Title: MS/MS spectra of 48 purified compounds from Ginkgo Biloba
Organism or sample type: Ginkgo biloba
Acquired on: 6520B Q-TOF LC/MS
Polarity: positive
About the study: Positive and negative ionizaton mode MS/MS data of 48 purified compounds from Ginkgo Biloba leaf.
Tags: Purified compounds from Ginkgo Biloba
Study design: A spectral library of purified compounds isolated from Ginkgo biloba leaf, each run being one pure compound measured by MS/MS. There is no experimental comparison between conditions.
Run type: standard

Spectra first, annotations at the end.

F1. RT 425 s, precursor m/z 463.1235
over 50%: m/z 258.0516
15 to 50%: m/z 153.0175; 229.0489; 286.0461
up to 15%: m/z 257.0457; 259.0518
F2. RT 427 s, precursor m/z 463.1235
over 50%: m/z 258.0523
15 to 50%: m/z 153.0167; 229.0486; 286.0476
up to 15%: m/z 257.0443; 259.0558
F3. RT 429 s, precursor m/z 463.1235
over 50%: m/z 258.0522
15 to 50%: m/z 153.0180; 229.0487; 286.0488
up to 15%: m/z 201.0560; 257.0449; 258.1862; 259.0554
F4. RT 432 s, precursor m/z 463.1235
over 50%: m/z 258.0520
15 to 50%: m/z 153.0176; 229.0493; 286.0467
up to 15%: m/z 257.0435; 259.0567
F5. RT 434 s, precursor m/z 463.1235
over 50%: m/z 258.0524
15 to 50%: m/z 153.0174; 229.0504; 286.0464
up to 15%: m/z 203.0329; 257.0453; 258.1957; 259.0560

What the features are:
F1 (463.1235): The ion is C22H23O11+. Likely class: Flavonoids.
Assigned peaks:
- 258.0516 C14H10O5+•
- 229.0489 C13H9O4+
- 153.0175 C7H5O4+
F2 (463.1235): The ion is C22H23O11+. Likely class: Flavonoids.
Assigned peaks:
- 286.0476 C15H10O6+•
- 258.0523 C14H10O5+•
- 257.0443 C14H9O5+
- 229.0486 C13H9O4+
F3 (463.1235): The ion is C22H23O11+. Likely class: Flavonoids.
Assigned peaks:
- 258.0522 C14H10O5+•
- 257.0449 C14H9O5+
- 229.0487 C13H9O4+
- 153.0180 C7H5O4+
F4 (463.1235): The ion is C22H23O11+.
Assigned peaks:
- 286.0467 C15H10O6+•
- 258.0520 C14H10O5+•
- 257.0435 C14H9O5+
- 229.0493 C13H9O4+
- 153.0176 C7H5O4+
F5 (463.1235): The ion is C22H23O11+. Likely class: Flavonoids.
Assigned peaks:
- 286.0464 C15H10O6+•
- 258.0524 C14H10O5+•
- 257.0453 C14H9O5+
- 229.0504 C13H9O4+
- 153.0174 C7H5O4+
